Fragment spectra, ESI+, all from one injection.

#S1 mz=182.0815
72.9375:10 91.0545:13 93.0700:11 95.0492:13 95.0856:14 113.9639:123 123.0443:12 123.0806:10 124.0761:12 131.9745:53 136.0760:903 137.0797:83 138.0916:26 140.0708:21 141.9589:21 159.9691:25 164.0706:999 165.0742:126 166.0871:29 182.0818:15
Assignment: The ion is C9H12NO3+. May be an in-source fragment. It comes off at 160 s.
Peak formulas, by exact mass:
  182.0818 C9H12NO3+ (precursor)
  164.0706 C9H10NO2+ (H2O lost)
  136.0760 C8H10NO+ (CH2O2 lost)

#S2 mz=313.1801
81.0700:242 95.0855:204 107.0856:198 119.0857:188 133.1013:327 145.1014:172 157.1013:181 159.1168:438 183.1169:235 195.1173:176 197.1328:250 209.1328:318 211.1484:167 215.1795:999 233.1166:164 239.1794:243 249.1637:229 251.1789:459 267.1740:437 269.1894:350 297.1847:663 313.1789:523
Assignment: Ion formula probably C20H25O3+. It comes off at 179 s.
Peak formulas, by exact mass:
  313.1789 C20H25O3+ (precursor)
  269.1894 C19H25O+ (CO2 lost)
  267.1740 C19H23O+ (CH2O2 lost)
  251.1789 C19H23+ (CH2O3 lost)
  249.1637 C19H21+ (CH2O2 + H2O lost)
  239.1794 C18H23+ (C2H2O3 lost)
  233.1166 C14H17O3+ (C6H8 lost)
  215.1795 C16H23+ (C4H2O3 lost)
  211.1484 C16H19+ (C4H6O3 lost)
  209.1328 C16H17+ (C4H8O3 lost)
  197.1328 C15H17+ (C5H8O3 lost)
  195.1173 C15H15+ (C5H10O3 lost)
  183.1169 C14H15+ (C6H10O3 lost)
  159.1168 C12H15+ (C8H10O3 lost)
  157.1013 C12H13+ (C8H12O3 lost)
  145.1014 C11H13+ (C9H12O3 lost)
  133.1013 C10H13+ (C10H12O3 lost)
  119.0857 C9H11+ (C11H14O3 lost)
  107.0856 C8H11+
  95.0855 C7H11+
  81.0700 C6H9+

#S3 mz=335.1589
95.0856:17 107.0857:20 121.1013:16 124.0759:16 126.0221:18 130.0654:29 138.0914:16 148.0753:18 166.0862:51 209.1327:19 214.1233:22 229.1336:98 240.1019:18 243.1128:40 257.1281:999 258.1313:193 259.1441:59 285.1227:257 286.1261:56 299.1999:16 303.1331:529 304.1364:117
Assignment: C17H23N2O5+; most likely C17H22N2O5 as [M+H]+. No structure assigned. It comes off at 185 s.
Peak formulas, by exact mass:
  303.1331 C16H19N2O4+ (CH4O lost)
  285.1227 C16H17N2O3+ (CH6O2 lost)
  259.1441 C15H19N2O2+ (C2H4O3 lost)
  257.1281 C15H17N2O2+ (C2H6O3 lost)
  229.1336 C14H17N2O+ (C3H6O4 lost)
  166.0862 C9H12NO2+ (C8H11NO3 lost)

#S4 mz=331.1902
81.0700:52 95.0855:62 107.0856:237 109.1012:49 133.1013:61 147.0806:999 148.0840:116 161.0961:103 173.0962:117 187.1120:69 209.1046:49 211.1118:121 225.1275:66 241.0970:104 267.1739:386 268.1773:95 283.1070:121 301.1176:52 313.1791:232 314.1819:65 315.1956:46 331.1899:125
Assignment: The ion is C20H27O4+. It comes off at 187 s.
Peak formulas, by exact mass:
  331.1899 C20H27O4+ (precursor)
  313.1791 C20H25O3+ (H2O lost)
  267.1739 C19H23O+ (CH2O2 + H2O lost)
  225.1275 C16H17O+ (C4H10O3 lost)
  211.1118 C15H15O+ (C5H12O3 lost)
  187.1120 C13H15O+ (C7H12O3 lost)
  173.0962 C12H13O+ (C8H14O3 lost)
  161.0961 C11H13O+ (C9H14O3 lost)
  147.0806 C10H11O+ (C10H16O3 lost)
  133.1013 C10H13+ (C10H14O4 lost)
  109.1012 C8H13+
  107.0856 C8H11+
  95.0855 C7H11+
  81.0700 C6H9+

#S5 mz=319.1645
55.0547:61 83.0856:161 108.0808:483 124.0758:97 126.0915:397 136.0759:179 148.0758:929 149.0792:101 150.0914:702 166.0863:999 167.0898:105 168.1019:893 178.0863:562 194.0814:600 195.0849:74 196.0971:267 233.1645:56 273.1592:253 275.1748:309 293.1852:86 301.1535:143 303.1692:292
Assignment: C17H23N2O4+; most likely C17H22N2O4 as [M+H]+. No structure assigned. It comes off at 191 s.
Peak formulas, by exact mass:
  301.1535 C17H21N2O3+ (H2O lost)
  275.1748 C16H23N2O2+ (CO2 lost)
  273.1592 C16H21N2O2+ (CH2O2 lost)
  233.1645 C14H21N2O+ (C3H2O3 lost)
  196.0971 C10H14NO3+ (C7H9NO lost)
  194.0814 C10H12NO3+ (C7H11NO lost)
  178.0863 C10H12NO2+ (C7H11NO2 lost)
  168.1019 C9H14NO2+ (C8H9NO2 lost)
  166.0863 C9H12NO2+ (C8H11NO2 lost)
  150.0914 C9H12NO+ (C8H11NO3 lost)
  148.0758 C9H10NO+ (C8H13NO3 lost)
  136.0759 C8H10NO+ (C9H13NO3 lost)
  126.0915 C7H12NO+ (C10H11NO3 lost)
  124.0758 C7H10NO+ (C10H13NO3 lost)
  108.0808 C7H10N+
  83.0856 C6H11+
  55.0547 C4H7+

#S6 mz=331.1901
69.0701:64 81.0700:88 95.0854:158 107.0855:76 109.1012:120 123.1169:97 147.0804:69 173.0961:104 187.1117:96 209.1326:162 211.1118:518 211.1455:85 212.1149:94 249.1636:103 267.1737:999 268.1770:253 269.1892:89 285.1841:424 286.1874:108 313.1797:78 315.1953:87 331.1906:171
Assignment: The ion is C20H27O4+. Likely class: Prenol lipids. It comes off at 198 s.
Peak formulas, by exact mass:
  331.1906 C20H27O4+ (precursor)
  313.1797 C20H25O3+ (H2O lost)
  285.1841 C19H25O2+ (CH2O2 lost)
  269.1892 C19H25O+ (CH2O3 lost)
  267.1737 C19H23O+ (CH2O2 + H2O lost)
  249.1636 C19H21+ (CH6O4 lost)
  211.1118 C15H15O+ (C5H12O3 lost)
  209.1326 C16H17+ (C4H10O4 lost)
  187.1117 C13H15O+ (C7H12O3 lost)
  173.0961 C12H13O+ (C8H14O3 lost)
  147.0804 C10H11O+ (C10H16O3 lost)
  123.1169 C9H15+
  109.1012 C8H13+
  107.0855 C8H11+
  95.0854 C7H11+
  81.0700 C6H9+
  69.0701 C5H9+

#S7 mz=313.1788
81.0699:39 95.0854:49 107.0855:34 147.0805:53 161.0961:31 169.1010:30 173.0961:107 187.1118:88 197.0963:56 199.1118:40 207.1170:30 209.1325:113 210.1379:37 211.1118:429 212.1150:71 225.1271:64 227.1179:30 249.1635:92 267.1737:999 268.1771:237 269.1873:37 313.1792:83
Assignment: The ion is C20H25O3+. It comes off at 198 s.
Peak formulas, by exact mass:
  313.1792 C20H25O3+ (precursor)
  267.1737 C19H23O+ (CH2O2 lost)
  249.1635 C19H21+ (CH2O2 + H2O lost)
  225.1271 C16H17O+ (C4H8O2 lost)
  211.1118 C15H15O+ (C5H10O2 lost)
  209.1325 C16H17+ (C4H8O3 lost)
  199.1118 C14H15O+ (C6H10O2 lost)
  197.0963 C14H13O+ (C6H12O2 lost)
  187.1118 C13H15O+ (C7H10O2 lost)
  173.0961 C12H13O+ (C8H12O2 lost)
  147.0805 C10H11O+ (C10H14O2 lost)
  95.0854 C7H11+

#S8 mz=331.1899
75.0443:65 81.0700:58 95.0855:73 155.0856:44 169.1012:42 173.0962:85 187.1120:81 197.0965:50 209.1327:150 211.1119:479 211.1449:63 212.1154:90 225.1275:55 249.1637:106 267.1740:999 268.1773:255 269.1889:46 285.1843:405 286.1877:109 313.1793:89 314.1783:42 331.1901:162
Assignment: The ion is C20H27O4+. Likely class: Prenol lipids. It comes off at 209 s.
Peak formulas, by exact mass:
  331.1901 C20H27O4+ (precursor)
  313.1793 C20H25O3+ (H2O lost)
  285.1843 C19H25O2+ (CH2O2 lost)
  269.1889 C19H25O+ (CH2O3 lost)
  267.1740 C19H23O+ (CH2O2 + H2O lost)
  249.1637 C19H21+ (CH6O4 lost)
  225.1275 C16H17O+ (C4H10O3 lost)
  211.1119 C15H15O+ (C5H12O3 lost)
  209.1327 C16H17+ (C4H10O4 lost)
  197.0965 C14H13O+ (C6H14O3 lost)
  187.1120 C13H15O+ (C7H12O3 lost)
  173.0962 C12H13O+ (C8H14O3 lost)
  169.1012 C13H13+ (C7H14O4 lost)
  155.0856 C12H11+ (C8H16O4 lost)
  95.0855 C7H11+
  81.0700 C6H9+
  75.0443 C3H7O2+

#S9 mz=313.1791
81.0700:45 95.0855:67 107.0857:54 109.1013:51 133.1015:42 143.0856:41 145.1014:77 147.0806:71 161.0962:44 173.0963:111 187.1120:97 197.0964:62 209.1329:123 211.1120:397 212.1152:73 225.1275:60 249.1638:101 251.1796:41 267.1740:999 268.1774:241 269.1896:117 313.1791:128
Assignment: The ion is C20H25O3+. It comes off at 209 s.
Peak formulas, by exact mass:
  313.1791 C20H25O3+ (precursor)
  269.1896 C19H25O+ (CO2 lost)
  267.1740 C19H23O+ (CH2O2 lost)
  251.1796 C19H23+ (CH2O3 lost)
  249.1638 C19H21+ (CH2O2 + H2O lost)
  225.1275 C16H17O+ (C4H8O2 lost)
  211.1120 C15H15O+ (C5H10O2 lost)
  209.1329 C16H17+ (C4H8O3 lost)
  197.0964 C14H13O+ (C6H12O2 lost)
  187.1120 C13H15O+ (C7H10O2 lost)
  173.0963 C12H13O+ (C8H12O2 lost)
  161.0962 C11H13O+ (C9H12O2 lost)
  147.0806 C10H11O+ (C10H14O2 lost)
  145.1014 C11H13+ (C9H12O3 lost)
  143.0856 C11H11+ (C9H14O3 lost)
  133.1015 C10H13+ (C10H12O3 lost)
  109.1013 C8H13+
  107.0857 C8H11+
  95.0855 C7H11+
  81.0700 C6H9+

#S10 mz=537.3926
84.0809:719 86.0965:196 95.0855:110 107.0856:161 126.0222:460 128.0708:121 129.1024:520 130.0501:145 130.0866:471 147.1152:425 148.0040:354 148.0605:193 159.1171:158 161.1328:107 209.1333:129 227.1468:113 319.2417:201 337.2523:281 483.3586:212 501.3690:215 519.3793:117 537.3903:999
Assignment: C30H53N2O6+; most likely C30H52N2O6 as [M+H]+. No structure assigned. Likely class: Steroids and steroid derivatives. It comes off at 210 s.
Candidates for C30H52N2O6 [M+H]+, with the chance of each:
  Lys-CA, CC(CCC(=O)NC(CCCCN)C(=O)O)C1CCC2C3C(O)CC4CC(O)CCC4(C)C3CC(O)C12C, p=10%
  Lys-bMCA, CC(CCC(=O)NC(CCCCN)C(=O)O)C1CCC2C3C(O)C(O)C4CC(O)CCC4(C)C3CCC12C (in silico), p=6%
  other, p=84%
Peak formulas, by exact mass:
  537.3903 C30H53N2O6+ (precursor)
  519.3793 C30H51N2O5+ (H2O lost)
  501.3690 C30H49N2O4+ (2 H2O lost)
  483.3586 C30H47N2O3+ (3 H2O lost)
  209.1333 C16H17+
  161.1328 C12H17+
  159.1171 C12H15+
  148.0605 C5H10NO4+
  130.0866 C6H12NO2+
  130.0501 C5H8NO3+
  129.1024 C6H13N2O+
  128.0708 C6H10NO2+
  107.0856 C8H11+
  95.0855 C7H11+
  86.0965 C5H12N+
  84.0809 C5H10N+

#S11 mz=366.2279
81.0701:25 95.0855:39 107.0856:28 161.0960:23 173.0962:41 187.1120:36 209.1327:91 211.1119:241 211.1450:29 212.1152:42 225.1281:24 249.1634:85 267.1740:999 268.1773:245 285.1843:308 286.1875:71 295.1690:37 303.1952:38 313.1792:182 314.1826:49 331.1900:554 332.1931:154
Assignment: C20H32NO5+; most likely C20H28O5 as [M+NH4]+. No structure assigned. It comes off at 210 s.
Peak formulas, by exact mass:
  331.1900 C20H27O4+ (H2O + NH3 lost)
  313.1792 C20H25O3+ (2 H2O + NH3 lost)
  285.1843 C19H25O2+ (CH7NO3 lost)
  267.1740 C19H23O+ (CH9NO4 lost)
  249.1634 C19H21+ (CH11NO5 lost)
  173.0962 C12H13O+ (C8H19NO4 lost)

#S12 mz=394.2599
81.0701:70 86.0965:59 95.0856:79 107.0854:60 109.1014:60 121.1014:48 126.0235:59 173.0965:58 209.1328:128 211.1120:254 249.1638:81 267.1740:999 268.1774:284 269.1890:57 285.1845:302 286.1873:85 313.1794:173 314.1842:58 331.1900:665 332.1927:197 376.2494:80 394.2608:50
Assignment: The ion is C22H36NO5+. Likely class: Prenol lipids. It comes off at 210 s.
Peak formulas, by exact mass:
  394.2608 C22H36NO5+ (precursor)
  376.2494 C22H34NO4+ (H2O lost)
  331.1900 C20H27O4+ (C2H9NO lost)
  313.1794 C20H25O3+ (C2H11NO2 lost)
  285.1845 C19H25O2+ (C3H11NO3 lost)
  269.1890 C19H25O+ (C3H11NO4 lost)
  267.1740 C19H23O+ (C3H13NO4 lost)
  249.1638 C19H21+ (C3H15NO5 lost)
  211.1120 C15H15O+ (C7H21NO4 lost)
  209.1328 C16H17+ (C6H19NO5 lost)
  173.0965 C12H13O+
  121.1014 C9H13+
  109.1014 C8H13+
  107.0854 C8H11+
  95.0856 C7H11+
  81.0701 C6H9+

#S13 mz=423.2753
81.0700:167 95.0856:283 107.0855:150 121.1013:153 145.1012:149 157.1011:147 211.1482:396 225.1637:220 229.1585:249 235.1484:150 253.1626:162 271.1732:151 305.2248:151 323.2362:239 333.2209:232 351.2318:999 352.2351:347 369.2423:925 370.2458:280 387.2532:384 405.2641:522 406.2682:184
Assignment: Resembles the [M+H]+ spectrum of 3-alpha-7-beta-12-keto (CC(CCC(=O)O)C1CCC2C3C(O)CC4CC(O)CCC4(C)C3CC(=O)C12C, m/z 407.2792); the precursor differs by +O. 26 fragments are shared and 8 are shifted. Ion C24H39O6+, neutral C24H38O6. The formula is firmer than the structure. It comes off at 211 s.
Peak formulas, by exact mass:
  405.2641 C24H37O5+ (H2O lost)
  387.2532 C24H35O4+ (2 H2O lost)
  369.2423 C24H33O3+ (3 H2O lost)
  351.2318 C24H31O2+ (H8O4 lost)
  333.2209 C24H29O+ (H10O5 lost)
  323.2362 C23H31O+ (CH8O5 lost)
  229.1585 C16H21O+ (C8H18O5 lost)
  225.1637 C17H21+ (C7H18O6 lost)
  211.1482 C16H19+
  157.1011 C12H13+
  145.1012 C11H13+
  121.1013 C9H13+
  107.0855 C8H11+
  95.0856 C7H11+
  81.0700 C6H9+

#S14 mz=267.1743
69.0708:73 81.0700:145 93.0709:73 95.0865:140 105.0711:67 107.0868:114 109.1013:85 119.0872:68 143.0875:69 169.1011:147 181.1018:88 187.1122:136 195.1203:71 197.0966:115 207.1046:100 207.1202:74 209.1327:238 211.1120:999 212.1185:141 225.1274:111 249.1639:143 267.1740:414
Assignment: The ion is C19H23O+. It comes off at 211 s.
Peak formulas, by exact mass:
  267.1740 C19H23O+ (precursor)
  249.1639 C19H21+ (H2O lost)
  225.1274 C16H17O+ (C3H6 lost)
  212.1185 C15H16O+•
  211.1120 C15H15O+ (C4H8 lost)
  209.1327 C16H17+ (C3H6O lost)
  197.0966 C14H13O+ (C5H10 lost)
  187.1122 C13H15O+ (C6H8 lost)
  181.1018 C14H13+ (C5H10O lost)
  169.1011 C13H13+ (C6H10O lost)
  109.1013 C8H13+ (C11H10O lost)
  105.0711 C8H9+ (C11H14O lost)
  95.0865 C7H11+ (C12H12O lost)
  93.0709 C7H9+ (C12H14O lost)
  81.0700 C6H9+ (C13H14O lost)
  69.0708 C5H9+ (C14H14O lost)

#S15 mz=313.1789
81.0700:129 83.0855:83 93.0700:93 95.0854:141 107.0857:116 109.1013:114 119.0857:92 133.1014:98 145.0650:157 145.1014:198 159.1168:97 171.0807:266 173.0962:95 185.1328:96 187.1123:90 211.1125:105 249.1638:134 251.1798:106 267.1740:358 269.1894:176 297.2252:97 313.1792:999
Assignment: The ion is C20H25O3+. It comes off at 222 s.
Peak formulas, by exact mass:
  313.1792 C20H25O3+ (precursor)
  269.1894 C19H25O+ (CO2 lost)
  267.1740 C19H23O+ (CH2O2 lost)
  251.1798 C19H23+ (CH2O3 lost)
  249.1638 C19H21+ (CH2O2 + H2O lost)
  211.1125 C15H15O+ (C5H10O2 lost)
  187.1123 C13H15O+ (C7H10O2 lost)
  185.1328 C14H17+ (C6H8O3 lost)
  173.0962 C12H13O+ (C8H12O2 lost)
  171.0807 C12H11O+ (C8H14O2 lost)
  159.1168 C12H15+ (C8H10O3 lost)
  145.1014 C11H13+ (C9H12O3 lost)
  145.0650 C10H9O+ (C10H16O2 lost)
  133.1014 C10H13+ (C10H12O3 lost)
  119.0857 C9H11+ (C11H14O3 lost)
  109.1013 C8H13+
  107.0857 C8H11+
  95.0854 C7H11+
  93.0700 C7H9+
  83.0855 C6H11+
  81.0700 C6H9+

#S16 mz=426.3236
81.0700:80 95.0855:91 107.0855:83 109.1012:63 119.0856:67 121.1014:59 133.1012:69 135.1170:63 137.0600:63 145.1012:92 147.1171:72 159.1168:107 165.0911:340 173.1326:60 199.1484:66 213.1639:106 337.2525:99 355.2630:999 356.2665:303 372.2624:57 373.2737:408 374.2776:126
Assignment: [M+NH4]+ of C24H40O5. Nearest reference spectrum cholic acid, CC(CCC(=O)O)C1CCC2C3C(O)CC4CC(O)CCC4(C)C3CC(O)C12C; the fit is partial, so an isomer is as likely. It comes off at 226 s.
Peak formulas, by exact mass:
  373.2737 C24H37O3+ (2 H2O + NH3 lost)
  355.2630 C24H35O2+ (H9NO3 lost)
  337.2525 C24H33O+ (H11NO4 lost)
  213.1639 C16H21+
  199.1484 C15H19+
  173.1326 C13H17+
  159.1168 C12H15+
  147.1171 C11H15+
  145.1012 C11H13+
  135.1170 C10H15+
  133.1012 C10H13+
  121.1014 C9H13+
  119.0856 C9H11+
  107.0855 C8H11+
  95.0855 C7H11+
  81.0700 C6H9+

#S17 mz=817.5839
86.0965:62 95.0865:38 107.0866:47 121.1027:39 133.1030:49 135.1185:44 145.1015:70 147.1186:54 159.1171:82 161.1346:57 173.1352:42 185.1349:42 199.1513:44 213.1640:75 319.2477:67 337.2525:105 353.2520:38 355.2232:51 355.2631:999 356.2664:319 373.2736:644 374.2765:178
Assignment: The ion is C48H81O10+. It comes off at 226 s.
Candidates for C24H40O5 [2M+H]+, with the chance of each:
  cholic acid, CC(CCC(=O)O)C1CCC2C3C(O)CC4CC(O)CCC4(C)C3CC(O)C12C, p=30%
  other, p=70%
Peak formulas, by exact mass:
  373.2736 C24H37O3+
  355.2631 C24H35O2+
  337.2525 C24H33O+
  319.2477 C17H35O5+
  213.1640 C16H21+
  159.1171 C12H15+
  145.1015 C11H13+
  107.0866 C8H11+

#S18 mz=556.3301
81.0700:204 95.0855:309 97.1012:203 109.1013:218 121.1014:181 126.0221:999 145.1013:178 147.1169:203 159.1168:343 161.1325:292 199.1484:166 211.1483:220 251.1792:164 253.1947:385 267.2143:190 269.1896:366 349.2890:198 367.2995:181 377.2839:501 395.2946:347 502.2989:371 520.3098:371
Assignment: C29H50NO7S+; most likely C29H49NO7S as [M+H]+. No structure assigned. Likely class: Steroids and steroid derivatives. It comes off at 229 s.
Peak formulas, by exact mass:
  520.3098 C29H46NO5S+ (2 H2O lost)
  502.2989 C29H44NO4S+ (3 H2O lost)
  395.2946 C27H39O2+ (C2H11NO5S lost)
  377.2839 C27H37O+ (C2H13NO6S lost)
  367.2995 C26H39O+ (C3H11NO6S lost)
  349.2890 C26H37+
  269.1896 C19H25O+
  267.2143 C17H31S+
  253.1947 C19H25+
  251.1792 C19H23+
  211.1483 C16H19+
  199.1484 C15H19+
  161.1325 C12H17+
  159.1168 C12H15+
  147.1169 C11H15+
  145.1013 C11H13+
  126.0221 C2H8NO3S+
  121.1014 C9H13+
  109.1013 C8H13+
  97.1012 C7H13+
  95.0855 C7H11+
  81.0700 C6H9+

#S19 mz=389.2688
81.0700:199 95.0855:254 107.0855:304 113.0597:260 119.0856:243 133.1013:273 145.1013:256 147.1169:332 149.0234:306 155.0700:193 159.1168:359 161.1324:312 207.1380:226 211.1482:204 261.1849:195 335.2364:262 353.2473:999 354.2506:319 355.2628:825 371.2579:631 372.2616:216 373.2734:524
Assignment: The ion is C24H37O4+. It comes off at 230 s.
Peak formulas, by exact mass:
  371.2579 C24H35O3+ (H2O lost)
  353.2473 C24H33O2+ (2 H2O lost)
  335.2364 C24H31O+ (3 H2O lost)
  261.1849 C17H25O2+ (C7H12O2 lost)
  211.1482 C16H19+ (C8H18O4 lost)
  207.1380 C13H19O2+ (C11H18O2 lost)
  161.1324 C12H17+
  159.1168 C12H15+
  155.0700 C8H11O3+
  149.0234 C8H5O3+
  147.1169 C11H15+
  145.1013 C11H13+
  133.1013 C10H13+
  119.0856 C9H11+
  113.0597 C6H9O2+
  107.0855 C8H11+
  95.0855 C7H11+
  81.0700 C6H9+

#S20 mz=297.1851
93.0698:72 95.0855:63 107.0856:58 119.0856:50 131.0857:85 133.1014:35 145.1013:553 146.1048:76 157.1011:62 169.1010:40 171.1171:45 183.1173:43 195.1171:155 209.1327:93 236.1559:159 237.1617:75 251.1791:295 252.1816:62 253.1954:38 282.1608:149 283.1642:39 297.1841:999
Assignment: The ion is C20H25O2+. It comes off at 231 s.
Peak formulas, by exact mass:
  297.1841 C20H25O2+ (precursor)
  282.1608 C19H22O2+•
  253.1954 C19H25+ (CO2 lost)
  251.1791 C19H23+ (CH2O2 lost)
  236.1559 C18H20+•
  209.1327 C16H17+ (C4H8O2 lost)
  195.1171 C15H15+ (C5H10O2 lost)
  183.1173 C14H15+ (C6H10O2 lost)
  171.1171 C13H15+ (C7H10O2 lost)
  169.1010 C13H13+ (C7H12O2 lost)
  157.1011 C12H13+ (C8H12O2 lost)
  145.1013 C11H13+ (C9H12O2 lost)
  133.1014 C10H13+ (C10H12O2 lost)
  131.0857 C10H11+ (C10H14O2 lost)
  119.0856 C9H11+ (C11H14O2 lost)
  107.0856 C8H11+ (C12H14O2 lost)
  95.0855 C7H11+
  93.0698 C7H9+

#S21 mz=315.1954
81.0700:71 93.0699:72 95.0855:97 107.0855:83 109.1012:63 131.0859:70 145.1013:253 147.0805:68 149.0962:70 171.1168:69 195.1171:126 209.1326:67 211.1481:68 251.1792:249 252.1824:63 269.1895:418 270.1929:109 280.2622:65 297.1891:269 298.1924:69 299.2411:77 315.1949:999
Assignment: The ion is C20H27O3+. It comes off at 233 s.
Candidates, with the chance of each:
  CC(C)(O)c1ccc2c(c1)C(O)CC1C(C)(C(=O)O)CCCC21C as [M+H-H2O]+, p=27%
  15-Hydroxy-6-en-dehydroabietic acid, CC(C)(O)c1ccc2c(c1)C=CC1C(C)(C(=O)O)CCCC21C as [M+H]+, p=4%
  CC(C)(O)c1ccc2c(c1)CCC1C(C)(C(=O)O)CCC(O)C21C as [M+H-H2O]+, p=3%
  other, p=66%
Peak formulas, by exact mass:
  315.1949 C20H27O3+ (precursor)
  269.1895 C19H25O+ (CH2O2 lost)
  251.1792 C19H23+ (CH2O2 + H2O lost)
  211.1481 C16H19+ (C4H8O3 lost)
  209.1326 C16H17+ (C4H10O3 lost)
  195.1171 C15H15+ (C5H12O3 lost)
  171.1168 C13H15+ (C7H12O3 lost)
  149.0962 C10H13O+ (C10H14O2 lost)
  147.0805 C10H11O+ (C10H16O2 lost)
  145.1013 C11H13+ (C9H14O3 lost)
  131.0859 C10H11+ (C10H16O3 lost)
  109.1012 C8H13+
  107.0855 C8H11+
  95.0855 C7H11+
  93.0699 C7H9+
  81.0700 C6H9+

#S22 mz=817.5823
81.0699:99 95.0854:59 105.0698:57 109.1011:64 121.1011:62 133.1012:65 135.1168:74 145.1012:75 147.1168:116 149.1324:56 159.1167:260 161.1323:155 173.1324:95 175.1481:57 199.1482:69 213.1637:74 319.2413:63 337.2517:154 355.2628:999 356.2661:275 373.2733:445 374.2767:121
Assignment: The ion is C48H81O10+. It comes off at 237 s.
Candidates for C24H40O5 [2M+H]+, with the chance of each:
  Muricholic acid, CC(CCC(=O)O)C1CCC2C3C(O)C(O)C4CC(O)CCC4(C)C3CCC12C, p=30%
  other, p=70%
Peak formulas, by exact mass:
  373.2733 C24H37O3+
  355.2628 C24H35O2+
  337.2517 C24H33O+
  319.2413 C24H31+
  213.1637 C16H21+
  199.1482 C15H19+
  175.1481 C13H19+
  173.1324 C13H17+
  161.1323 C12H17+
  159.1167 C12H15+
  149.1324 C11H17+
  147.1168 C11H15+
  145.1012 C11H13+
  135.1168 C10H15+
  133.1012 C10H13+
  121.1011 C9H13+
  109.1011 C8H13+
  105.0698 C8H9+
  95.0854 C7H11+
  81.0699 C6H9+

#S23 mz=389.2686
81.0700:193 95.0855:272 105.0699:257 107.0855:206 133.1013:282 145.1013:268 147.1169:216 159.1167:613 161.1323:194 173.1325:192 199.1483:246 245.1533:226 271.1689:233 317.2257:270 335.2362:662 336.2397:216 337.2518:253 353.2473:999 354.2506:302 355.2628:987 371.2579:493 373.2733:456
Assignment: The ion is C24H37O4+. It comes off at 245 s.
Peak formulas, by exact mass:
  371.2579 C24H35O3+ (H2O lost)
  353.2473 C24H33O2+ (2 H2O lost)
  335.2362 C24H31O+ (3 H2O lost)
  317.2257 C24H29+ (H8O4 lost)
  271.1689 C18H23O2+ (C6H14O2 lost)
  245.1533 C16H21O2+ (C8H16O2 lost)
  199.1483 C15H19+ (C9H18O4 lost)
  173.1325 C13H17+
  161.1323 C12H17+
  159.1167 C12H15+
  147.1169 C11H15+
  145.1013 C11H13+
  133.1013 C10H13+
  107.0855 C8H11+
  105.0699 C8H9+
  95.0855 C7H11+
  81.0700 C6H9+

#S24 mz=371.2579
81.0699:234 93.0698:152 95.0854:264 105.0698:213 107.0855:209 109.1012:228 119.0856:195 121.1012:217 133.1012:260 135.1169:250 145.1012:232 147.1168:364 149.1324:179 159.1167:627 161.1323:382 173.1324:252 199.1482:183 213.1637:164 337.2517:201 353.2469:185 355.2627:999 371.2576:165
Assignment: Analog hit: Muricholic acid | CC(CCC(=O)O)C1CCC2C3C(O)C(O)C4CC(O)CCC4(C)C3CCC12C | [M+H-2H2O]+ | delta -2.0157 | -H2. 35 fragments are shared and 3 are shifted. Ion formula C24H35O3+. The link is tentative. Possibly an in-source product of S23. It comes off at 245 s.
Peak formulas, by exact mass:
  371.2576 C24H35O3+ (precursor)
  353.2469 C24H33O2+ (H2O lost)
  213.1637 C16H21+ (C8H14O3 lost)
  199.1482 C15H19+ (C9H16O3 lost)
  173.1324 C13H17+ (C11H18O3 lost)
  161.1323 C12H17+
  159.1167 C12H15+
  149.1324 C11H17+
  147.1168 C11H15+
  145.1012 C11H13+
  135.1169 C10H15+
  133.1012 C10H13+
  121.1012 C9H13+
  119.0856 C9H11+
  109.1012 C8H13+
  107.0855 C8H11+
  105.0698 C8H9+
  95.0854 C7H11+
  93.0698 C7H9+
  81.0699 C6H9+

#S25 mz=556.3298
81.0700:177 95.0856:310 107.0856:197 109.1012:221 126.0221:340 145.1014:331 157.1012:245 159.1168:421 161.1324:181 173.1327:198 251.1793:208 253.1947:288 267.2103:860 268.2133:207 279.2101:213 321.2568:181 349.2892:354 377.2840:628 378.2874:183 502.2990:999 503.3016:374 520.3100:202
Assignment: C29H50NO7S+; most likely C29H49NO7S as [M+H]+. No structure assigned. Likely class: Steroids and steroid derivatives. It comes off at 246 s.
Peak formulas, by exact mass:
  520.3100 C29H46NO5S+ (2 H2O lost)
  502.2990 C29H44NO4S+ (3 H2O lost)
  377.2840 C27H37O+ (C2H13NO6S lost)
  349.2892 C26H37+
  279.2101 C21H27+
  267.2103 C20H27+
  253.1947 C19H25+
  251.1793 C19H23+
  173.1327 C13H17+
  161.1324 C12H17+
  159.1168 C12H15+
  157.1012 C12H13+
  145.1014 C11H13+
  126.0221 C2H8NO3S+
  109.1012 C8H13+
  107.0856 C8H11+
  95.0856 C7H11+
  81.0700 C6H9+

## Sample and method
Species: Mus musculus
Instrument: Q-Exactive
Preparation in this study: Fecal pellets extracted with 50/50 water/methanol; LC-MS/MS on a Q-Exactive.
Material: feces
Medium: high-fat diet
Extract: 50/50 water/methanol
Setting: In chamber
Dose: 4 weeks
Latitude and longitude as deposited: 32.84 N, 117.26 W
Genotype: LDLR knockout
Cage: 10
Time: collection 4
Treatment: intermittent hypoxia (IHH)
Dataset: Mouse Fecal Metabolites
MassIVE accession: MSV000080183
